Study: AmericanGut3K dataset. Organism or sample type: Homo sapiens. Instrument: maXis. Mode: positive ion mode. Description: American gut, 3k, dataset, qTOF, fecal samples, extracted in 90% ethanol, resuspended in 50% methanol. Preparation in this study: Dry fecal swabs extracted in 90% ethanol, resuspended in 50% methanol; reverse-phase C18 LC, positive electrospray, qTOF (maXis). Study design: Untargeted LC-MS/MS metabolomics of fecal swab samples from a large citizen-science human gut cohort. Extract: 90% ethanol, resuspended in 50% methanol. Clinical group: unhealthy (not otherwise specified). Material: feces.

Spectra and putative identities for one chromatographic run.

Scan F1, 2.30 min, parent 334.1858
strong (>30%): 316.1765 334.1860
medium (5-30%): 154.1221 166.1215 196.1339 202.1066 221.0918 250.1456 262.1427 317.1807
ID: Likely formula C15H27NO7 ([M+H]+, ion C15H28NO7+). Estimated probability 0.86.
Fragment ions: 334.1860: precursor; 316.1765: C15H26NO6+; 262.1427: C15H20NO3+; 202.1066: C9H16NO4+; 196.1339: C11H18NO2+; 166.1215: C10H16NO+; 154.1221: C9H16NO+

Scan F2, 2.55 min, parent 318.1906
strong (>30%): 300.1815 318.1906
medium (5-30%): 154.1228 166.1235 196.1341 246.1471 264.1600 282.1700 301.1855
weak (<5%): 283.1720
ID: Likely formula C15H27NO6 ([M+H]+, ion C15H28NO6+). Estimated probability 0.95.
Fragment ions: 318.1906: precursor; 300.1815: C15H26NO5+; 282.1700: C15H24NO4+; 264.1600: C15H22NO3+; 246.1471: C15H20NO2+; 154.1228: C9H16NO+

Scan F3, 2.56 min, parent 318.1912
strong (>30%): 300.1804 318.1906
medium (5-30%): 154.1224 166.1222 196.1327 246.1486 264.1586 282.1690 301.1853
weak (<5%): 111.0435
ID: Likely formula C15H27NO6 ([M+H]+, ion C15H28NO6+). Estimated probability 0.96.
Fragment ions: 318.1906: precursor; 300.1804: C15H26NO5+; 282.1690: C15H24NO4+; 264.1586: C15H22NO3+; 246.1486: C15H20NO2+; 196.1327: C11H18NO2+; 166.1222: C10H16NO+; 154.1224: C9H16NO+

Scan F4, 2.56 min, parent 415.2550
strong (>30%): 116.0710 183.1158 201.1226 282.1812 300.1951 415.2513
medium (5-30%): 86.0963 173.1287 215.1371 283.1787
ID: Likely formula C19H34N4O6 ([M+H]+, ion C19H35N4O6+). Class: Polypeptides. Estimated probability 0.95.
Possible structures for C19H34N4O6 [M+H]+ (probability): CC(C)CC(N)C(=O)NC(CO)C(=O)NC(C(=O)N1CCCC1C(=O)O)C(C)C (in silico) (12%); CCC(C)C(N)C(=O)NC(CO)C(=O)NC(C(=O)N1CCCC1C(=O)O)C(C)C (in silico) (7%); not listed (81%)
Fragment ions: 415.2513: precursor; 300.1951: C17H24N4O+•; 283.1787: C18H23N2O+; 282.1812: C14H24N3O3+; 215.1371: C10H19N2O3+; 201.1226: C9H17N2O3+; 183.1158: C14H15+; 173.1287: C8H17N2O2+; 116.0710: C5H10NO2+; 86.0963: C5H12N+

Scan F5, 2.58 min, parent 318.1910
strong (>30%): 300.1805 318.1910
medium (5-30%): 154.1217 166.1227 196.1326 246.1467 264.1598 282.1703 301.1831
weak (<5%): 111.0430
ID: Likely formula C15H27NO6 ([M+H]+, ion C15H28NO6+). Estimated probability 0.96.
Fragment ions: 318.1910: precursor; 300.1805: C15H26NO5+; 282.1703: C15H24NO4+; 264.1598: C15H22NO3+; 246.1467: C15H20NO2+; 196.1326: C11H18NO2+; 166.1227: C10H16NO+; 154.1217: C9H16NO+; 111.0430: C6H7O2+

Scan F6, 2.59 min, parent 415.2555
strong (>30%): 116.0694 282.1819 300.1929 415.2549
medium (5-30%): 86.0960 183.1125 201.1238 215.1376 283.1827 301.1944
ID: Likely formula C19H34N4O6 ([M+H]+, ion C19H35N4O6+). Class: Polypeptides. Estimated probability 0.99.
Possible structures for C19H34N4O6 [M+H]+ (probability): CC(C)CC(N)C(=O)NC(CO)C(=O)NC(C(=O)N1CCCC1C(=O)O)C(C)C (in silico) (12%); CCC(C)C(N)C(=O)NC(CO)C(=O)NC(C(=O)N1CCCC1C(=O)O)C(C)C (in silico) (7%); not listed (81%)
Fragment ions: 415.2549: precursor; 215.1376: C10H19N2O3+; 201.1238: C9H17N2O3+; 183.1125: C9H15N2O2+; 116.0694: C5H10NO2+; 86.0960: C5H12N+

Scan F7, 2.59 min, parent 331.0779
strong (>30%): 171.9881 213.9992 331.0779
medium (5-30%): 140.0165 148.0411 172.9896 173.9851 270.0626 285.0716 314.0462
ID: Likely formula C13H18N2O4S2 ([M+H]+, ion C13H19N2O4S2+). Class: Carboxylic acids and derivatives. Estimated probability 0.98.
Fragment ions: 331.0779: precursor; 285.0716: C12H17N2O2S2+; 270.0626: C12H16NO2S2+; 213.9992: C8H8NO2S2+; 173.9851: C5H4NO4S+; 171.9881: C6H6NOS2+; 140.0165: C6H6NOS+

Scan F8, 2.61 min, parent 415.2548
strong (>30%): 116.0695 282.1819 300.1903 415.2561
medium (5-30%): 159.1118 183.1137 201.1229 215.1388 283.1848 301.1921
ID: Likely formula C19H34N4O6 ([M+H]+, ion C19H35N4O6+). Class: Polypeptides. Estimated probability 0.98.
Possible structures for C19H34N4O6 [M+H]+ (probability): CC(C)CC(N)C(=O)NC(CO)C(=O)NC(C(=O)N1CCCC1C(=O)O)C(C)C (in silico) (12%); CCC(C)C(N)C(=O)NC(CO)C(=O)NC(C(=O)N1CCCC1C(=O)O)C(C)C (in silico) (7%); not listed (81%)
Fragment ions: 415.2561: precursor; 300.1903: C14H26N3O4+; 215.1388: C10H19N2O3+; 201.1229: C9H17N2O3+; 159.1118: C7H15N2O2+; 116.0695: C5H10NO2+

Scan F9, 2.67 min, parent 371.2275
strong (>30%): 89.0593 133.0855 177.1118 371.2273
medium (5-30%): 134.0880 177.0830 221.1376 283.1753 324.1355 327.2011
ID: Composition C16H35O9+; not identified further. Class: Organooxygen compounds. Estimated probability 0.99.
Fragment ions: 371.2273: precursor; 327.2011: C14H31O8+; 283.1753: C12H27O7+; 221.1376: C10H21O5+; 89.0593: C4H9O2+

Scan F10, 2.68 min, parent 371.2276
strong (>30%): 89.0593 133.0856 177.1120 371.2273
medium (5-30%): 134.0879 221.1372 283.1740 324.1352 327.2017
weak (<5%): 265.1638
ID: Composition C16H35O9+; not identified further. Class: Organooxygen compounds. Estimated probability 0.99.
Fragment ions: 371.2273: precursor; 327.2017: C14H31O8+; 283.1740: C12H27O7+; 265.1638: C12H25O6+; 221.1372: C10H21O5+; 89.0593: C4H9O2+

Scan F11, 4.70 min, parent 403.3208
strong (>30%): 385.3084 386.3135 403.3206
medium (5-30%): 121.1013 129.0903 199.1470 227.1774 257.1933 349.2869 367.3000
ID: Composition C26H43O3+; not identified further. Estimated probability 0.98.
Possible structures for C26H42O3 [M+H]+ (probability): CC(CCCC(C)(C)O)C1CCC2C(=CC=C3CC(O)CCC3=O)CCCC21C (14%); CC(CCCC(C)(C)O)C1CCC2C(C=CC3=CC(O)CC(O)C3)=CCCC21C (5%); not listed (81%)
Fragment ions: 403.3206: precursor; 385.3084: C26H41O2+; 367.3000: C26H39O+; 349.2869: C26H37+; 227.1774: C17H23+; 199.1470: C15H19+; 129.0903: C7H13O2+; 121.1013: C9H13+

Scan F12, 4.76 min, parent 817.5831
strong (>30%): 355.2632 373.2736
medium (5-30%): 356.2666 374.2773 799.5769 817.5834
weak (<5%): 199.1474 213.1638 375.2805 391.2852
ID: Composition C48H81O10+; not identified further. Class: Steroids and steroid derivatives. Estimated probability 1.00.
Fragment ions: 817.5834: precursor; 391.2852: C24H39O4+; 373.2736: C24H37O3+; 355.2632: C24H35O2+

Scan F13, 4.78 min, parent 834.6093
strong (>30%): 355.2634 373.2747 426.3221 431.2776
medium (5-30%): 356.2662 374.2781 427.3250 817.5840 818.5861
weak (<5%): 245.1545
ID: Composition C48H84NO10+; not identified further. Class: Steroids and steroid derivatives. Estimated probability 0.97.
Fragment ions: 818.5861: C48H82O10+•; 817.5840: C48H81O10+; 431.2776: C26H39O5+; 426.3221: C24H44NO5+; 355.2634: C24H35O2+; 245.1545: C16H21O2+

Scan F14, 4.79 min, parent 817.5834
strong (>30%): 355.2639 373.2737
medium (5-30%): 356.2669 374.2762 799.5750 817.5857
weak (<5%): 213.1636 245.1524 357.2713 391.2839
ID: Composition C48H81O10+; not identified further. Class: Steroids and steroid derivatives. Estimated probability 1.00.
Fragment ions: 817.5857: precursor; 391.2839: C24H39O4+; 373.2737: C24H37O3+; 355.2639: C24H35O2+; 245.1524: C16H21O2+; 213.1636: C16H21+

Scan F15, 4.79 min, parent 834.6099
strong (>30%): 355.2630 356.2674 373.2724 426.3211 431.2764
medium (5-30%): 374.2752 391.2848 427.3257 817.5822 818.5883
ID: Composition C48H84NO10+; not identified further. Class: Steroids and steroid derivatives. Estimated probability 0.97.
Fragment ions: 817.5822: C48H81O10+; 431.2764: C26H39O5+; 426.3211: C24H44NO5+; 391.2848: C24H39O4+; 373.2724: C24H37O3+; 355.2630: C24H35O2+

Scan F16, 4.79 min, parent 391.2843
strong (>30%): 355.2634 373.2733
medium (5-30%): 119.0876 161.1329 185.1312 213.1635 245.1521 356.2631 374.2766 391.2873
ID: Composition C24H39O4+; not identified further. Class: Steroids and steroid derivatives. Estimated probability 1.00.
Fragment ions: 391.2873: precursor; 373.2733: C24H37O3+; 355.2634: C24H35O2+; 245.1521: C16H21O2+; 213.1635: C16H21+; 185.1312: C14H17+; 161.1329: C12H17+

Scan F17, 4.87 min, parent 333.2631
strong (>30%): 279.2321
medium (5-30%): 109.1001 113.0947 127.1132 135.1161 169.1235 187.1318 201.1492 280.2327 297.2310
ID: Likely formula C18H36O5 ([M+H]+, ion C18H37O5+). Class: Fatty Acyls. Estimated probability 0.92.
Possible structures for C18H36O5 [M+H]+ (probability): 10,11,12-trihydroxyoctadecanoic acid, CCCCCCC(O)C(O)C(O)CCCCCCCCC(=O)O (9%); 9,11,12-trihydroxyoctadecanoic acid, CCCCCCC(O)C(O)CC(O)CCCCCCCC(=O)O (4%); 9,10,12-trihydroxyoctadecanoic acid, CCCCCCC(O)CC(O)C(O)CCCCCCCC(=O)O (4%); Isophloionolic acid, O=C(O)CCCCCCCC(O)C(O)CCCCCCCCO (3%); not listed (80%)
Fragment ions: 279.2321: C18H31O2+; 201.1492: C11H21O3+; 187.1318: C10H19O3+; 135.1161: C10H15+; 113.0947: C7H13O+; 109.1001: C8H13+

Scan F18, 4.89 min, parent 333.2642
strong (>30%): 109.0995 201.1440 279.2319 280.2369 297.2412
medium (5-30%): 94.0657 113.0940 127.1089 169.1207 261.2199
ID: Composition C18H37O5+; not identified further. Estimated probability 0.94.
Possible structures for C18H36O5 [M+H]+ (probability): Isophloionolic acid, O=C(O)CCCCCCCC(O)C(O)CCCCCCCCO (15%); 9,10,13-trihydroxystearic acid, CCCCCC(O)CCC(O)C(O)CCCCCCCC(=O)O (3%); not listed (82%)
Fragment ions: 297.2412: C18H33O3+; 279.2319: C18H31O2+; 261.2199: C18H29O+; 169.1207: C10H17O2+

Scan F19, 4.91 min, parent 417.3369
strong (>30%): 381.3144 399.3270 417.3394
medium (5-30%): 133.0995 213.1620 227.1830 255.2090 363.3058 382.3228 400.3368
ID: Composition C27H45O3+; not identified further. Class: Steroids and steroid derivatives. Estimated probability 1.00.
Possible structures for C27H44O3 [M+H]+ (probability): Tacalcitol, C=C1C(=CC=C2CCCC3(C)C2CCC3C(C)CCC(O)C(C)C)CC(O)CC1O (21%); Secalciferol, C=C1CCC(O)CC1=CC=C1CCCC2(C)C1CCC2C(C)CCC(O)C(C)(C)O (14%); not listed (65%)
Fragment ions: 417.3394: precursor; 399.3270: C27H43O2+; 382.3228: C27H42O+•; 381.3144: C27H41O+; 363.3058: C27H39+; 255.2090: C19H27+; 213.1620: C16H21+

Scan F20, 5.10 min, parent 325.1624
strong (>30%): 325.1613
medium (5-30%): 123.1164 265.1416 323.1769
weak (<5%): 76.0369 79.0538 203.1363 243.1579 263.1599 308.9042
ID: Likely formula C15H26O6 ([M+Na]+, ion C15H26NaO6+). Estimated probability 0.93.
Possible structures for C15H26O6 [M+Na]+ (probability): 2,2-bis(acetyloxymethyl)heptyl acetate, CCCCCC(COC(C)=O)(COC(C)=O)COC(C)=O (8%); (3,6-diacetyloxy-2,4-dimethylheptyl) acetate, CC(=O)OCC(C)C(OC(C)=O)C(C)CC(C)OC(C)=O (8%); not listed (84%)
Fragment ions: 325.1613: precursor; 263.1599: C14H24NaO3+; 243.1579: C13H23O4+; 123.1164: C9H15+; 79.0538: C6H7+

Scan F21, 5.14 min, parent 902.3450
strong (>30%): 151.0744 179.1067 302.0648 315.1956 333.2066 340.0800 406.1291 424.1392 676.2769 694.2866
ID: Likely formula C44H55NO19 ([M+H]+, ion C44H56NO19+). Class: Naphthofurans. Estimated probability 0.92.
Fragment ions: 424.1392: C23H22NO7+; 406.1291: C23H20NO6+; 340.0800: C18H14NO6+; 333.2066: C20H29O4+; 315.1956: C20H27O3+; 302.0648: C15H12NO6+; 179.1067: C11H15O2+; 151.0744: C9H11O2+

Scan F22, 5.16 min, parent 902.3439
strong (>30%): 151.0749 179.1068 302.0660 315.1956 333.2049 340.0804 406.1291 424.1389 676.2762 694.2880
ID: Likely formula C44H55NO19 ([M+H]+, ion C44H56NO19+). Class: Naphthofurans. Estimated probability 0.92.
Fragment ions: 424.1389: C23H22NO7+; 406.1291: C23H20NO6+; 340.0804: C18H14NO6+; 333.2049: C20H29O4+; 315.1956: C20H27O3+; 302.0660: C15H12NO6+; 179.1068: C11H15O2+; 151.0749: C9H11O2+

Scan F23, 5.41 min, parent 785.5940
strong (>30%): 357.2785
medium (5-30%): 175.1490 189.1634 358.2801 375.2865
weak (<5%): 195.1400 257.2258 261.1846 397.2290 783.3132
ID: Composition C48H81O8+; not identified further. Estimated probability 0.99.
Fragment ions: 375.2865: C24H39O3+; 357.2785: C24H37O2+; 257.2258: C19H29+; 189.1634: C14H21+

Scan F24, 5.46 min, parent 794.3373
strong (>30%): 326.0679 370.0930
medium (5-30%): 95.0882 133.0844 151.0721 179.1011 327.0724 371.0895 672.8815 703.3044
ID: Not annotated.

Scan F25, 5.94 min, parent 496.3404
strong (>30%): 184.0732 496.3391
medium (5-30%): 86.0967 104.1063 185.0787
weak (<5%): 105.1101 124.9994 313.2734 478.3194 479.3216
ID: Fragments are those of a lysophosphatidylcholine. Mass fits LPC 16:0, C24H50NO7P, as [M+H]+.
Fragment ions: 496.3391: precursor; 313.2734: C19H37O3+; 184.0732: C5H15NO4P+; 124.9994: C2H6O4P+; 104.1063: C5H14NO+; 86.0967: C5H12N+

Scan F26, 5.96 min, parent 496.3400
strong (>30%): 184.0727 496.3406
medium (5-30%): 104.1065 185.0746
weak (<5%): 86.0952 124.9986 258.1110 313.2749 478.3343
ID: lysophosphatidylcholine; LPC 16:0; C24H50NO7P; [M+H]+.
Fragment ions: 496.3406: precursor; 184.0727: C5H15NO4P+; 124.9986: C2H6O4P+; 104.1065: C5H14NO+; 86.0952: C5H12N+

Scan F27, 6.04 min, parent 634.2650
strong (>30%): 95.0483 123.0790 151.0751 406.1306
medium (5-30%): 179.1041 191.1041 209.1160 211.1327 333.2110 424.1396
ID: Composition C35H40NO10+; not identified further. This ion alone may not settle the call. Estimated probability 0.91.
Fragment ions: 424.1396: C23H22NO7+; 211.1327: C12H19O3+; 209.1160: C12H17O3+; 151.0751: C9H11O2+; 95.0483: C6H7O+

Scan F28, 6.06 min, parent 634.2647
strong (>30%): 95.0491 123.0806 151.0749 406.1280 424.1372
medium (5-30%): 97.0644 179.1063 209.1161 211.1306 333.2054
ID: Composition C35H40NO10+; not identified further. This ion alone may not settle the call. Estimated probability 0.91.
Fragment ions: 424.1372: C23H22NO7+; 406.1280: C23H20NO6+; 333.2054: C20H29O4+; 209.1161: C12H17O3+; 179.1063: C11H15O2+; 151.0749: C9H11O2+; 123.0806: C8H11O+; 97.0644: C6H9O+; 95.0491: C6H7O+

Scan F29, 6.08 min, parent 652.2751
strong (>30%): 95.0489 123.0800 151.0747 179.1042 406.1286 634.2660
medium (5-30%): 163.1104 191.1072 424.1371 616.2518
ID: Composition C35H42NO11+; not identified further. Estimated probability 0.94.
Fragment ions: 634.2660: C35H40NO10+; 616.2518: C35H38NO9+; 424.1371: C23H22NO7+; 406.1286: C23H20NO6+; 191.1072: C12H15O2+; 163.1104: C11H15O+; 151.0747: C9H11O2+; 123.0800: C8H11O+; 95.0489: C6H7O+

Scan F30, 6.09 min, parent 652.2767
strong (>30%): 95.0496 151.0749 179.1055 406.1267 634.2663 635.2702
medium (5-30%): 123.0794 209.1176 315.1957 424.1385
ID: Composition C35H42NO11+; not identified further. Estimated probability 0.94.
Fragment ions: 634.2663: C35H40NO10+; 424.1385: C23H22NO7+; 406.1267: C23H20NO6+; 315.1957: C20H27O3+; 209.1176: C12H17O3+; 179.1055: C11H15O2+; 151.0749: C9H11O2+; 123.0794: C8H11O+; 95.0496: C6H7O+

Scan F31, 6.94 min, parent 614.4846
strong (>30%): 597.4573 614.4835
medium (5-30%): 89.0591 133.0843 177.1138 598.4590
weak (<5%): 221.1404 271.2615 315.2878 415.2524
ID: Composition C31H68NO10+; not identified further. Class: Organooxygen compounds. Estimated probability 0.98.
Fragment ions: 614.4835: precursor; 597.4573: C31H65O10+; 415.2524: C18H39O10+; 315.2878: C19H39O3+; 271.2615: C17H35O2+; 221.1404: C13H19NO2+•; 89.0591: C4H9O2+

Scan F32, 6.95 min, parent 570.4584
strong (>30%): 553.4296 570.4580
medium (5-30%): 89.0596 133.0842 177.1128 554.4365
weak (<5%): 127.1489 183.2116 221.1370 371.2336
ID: Likely formula C29H60O9 ([M+NH4]+, ion C29H64NO9+). Class: Organooxygen compounds. Estimated probability 0.94.
Possible structures for C29H60O9 [M+NH4]+ (probability): CCCCCCCCCCCCCOCCOCCOCCOCCOCCOCCOCCOCCO (33%); CC(C)CCCCCCCCCCOCCOCCOCCOCCOCCOCCOCCOCCO (7%); not listed (60%)
Fragment ions: 570.4580: precursor; 553.4296: C29H61O9+; 221.1370: C10H21O5+; 89.0596: C4H9O2+

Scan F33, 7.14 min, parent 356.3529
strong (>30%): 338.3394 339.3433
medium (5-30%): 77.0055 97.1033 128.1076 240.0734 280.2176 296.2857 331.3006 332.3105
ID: Composition C22H46NO2+; not identified further. Estimated probability 0.99.
Fragment ions: 338.3394: C22H44NO+; 128.1076: C7H14NO+

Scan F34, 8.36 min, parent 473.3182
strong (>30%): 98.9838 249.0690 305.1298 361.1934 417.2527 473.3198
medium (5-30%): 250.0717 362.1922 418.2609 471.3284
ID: Likely formula C29H45O3P ([M+H]+, ion C29H46O3P+). Class: Benzene and substituted derivatives. Estimated probability 0.91.
Possible structures for C29H45O3P [M+H]+ (probability): CC(C)(C)c1ccc(OP(C)(=O)Oc2ccc(C(C)(C)C)cc2C(C)(C)C)c(C(C)(C)C)c1 (25%); bis(2,4-ditert-butylphenyl) methyl phosphite, COP(Oc1ccc(C(C)(C)C)cc1C(C)(C)C)Oc1ccc(C(C)(C)C)cc1C(C)(C)C (14%); Cc1cc(C(C)(C)C)c(OP(O)Oc2ccc(C(C)(C)C)cc2C(C)(C)C)c(C(C)(C)C)c1 (11%); not listed (50%)
Fragment ions: 473.3198: precursor; 418.2609: C25H39O3P+•; 417.2527: C25H38O3P+; 361.1934: C21H30O3P+; 305.1298: C17H22O3P+

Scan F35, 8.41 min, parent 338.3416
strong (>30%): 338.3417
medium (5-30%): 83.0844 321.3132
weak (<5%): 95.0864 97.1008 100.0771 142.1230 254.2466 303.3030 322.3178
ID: Likely formula C22H43NO ([M+H]+, ion C22H44NO+). Class: Fatty Acyls. Estimated probability 0.95.
Fragment ions: 338.3417: precursor; 321.3132: C22H41O+; 303.3030: C22H39+; 254.2466: C16H32NO+; 142.1230: C8H16NO+; 97.1008: C7H13+; 83.0844: C6H11+

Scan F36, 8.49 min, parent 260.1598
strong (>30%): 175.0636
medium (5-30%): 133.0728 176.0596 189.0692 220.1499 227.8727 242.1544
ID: No confident match or formula.

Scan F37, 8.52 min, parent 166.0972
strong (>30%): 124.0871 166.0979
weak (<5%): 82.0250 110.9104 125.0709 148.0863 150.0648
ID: Likely formula C8H11N3O ([M+H]+, ion C8H12N3O+). Class: Organonitrogen compounds. Estimated probability 0.98.
Possible structures for C8H11N3O [M+H]+ (probability): N-(4,6-dimethylpyrimidin-2-yl)acetamide, CC(=O)Nc1nc(C)cc(C)n1 (5%); N-(2,5-dimethylpyrimidin-4-yl)acetamide, CC(=O)Nc1nc(C)ncc1C (in silico) (5%); not listed (90%)
Fragment ions: 166.0979: precursor; 150.0648: C7H8N3O+; 125.0709: C6H9N2O+; 124.0871: C6H10N3+

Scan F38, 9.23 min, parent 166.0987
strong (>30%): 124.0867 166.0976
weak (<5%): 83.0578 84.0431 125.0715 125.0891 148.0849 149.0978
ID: Likely formula C8H11N3O ([M+H]+, ion C8H12N3O+). Class: Organonitrogen compounds. Estimated probability 0.98.
Possible structures for C8H11N3O [M+H]+ (probability): N-(4,6-dimethylpyrimidin-2-yl)acetamide, CC(=O)Nc1nc(C)cc(C)n1 (5%); N-(2,5-dimethylpyrimidin-4-yl)acetamide, CC(=O)Nc1nc(C)ncc1C (in silico) (5%); not listed (90%)
Fragment ions: 166.0976: precursor; 125.0715: C6H9N2O+; 124.0867: C6H10N3+; 84.0431: C4H6NO+

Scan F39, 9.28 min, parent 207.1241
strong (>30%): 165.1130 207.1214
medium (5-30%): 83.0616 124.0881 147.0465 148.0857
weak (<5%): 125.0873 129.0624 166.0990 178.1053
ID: C10H11N3O, [M+NH4]+, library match (level 2). SMILES N1(C(=O)c2cccnc2)N=CCC1C The spectrum does not separate it from Azolimine (Cn1c(O)cn(-c2ccccc2)c1=N). Compound class: Organoheterocyclic compounds > Pyridines and derivatives.
Fragment ions: 207.1214: precursor; 165.1130: C8H13N4+; 148.0857: C8H10N3+
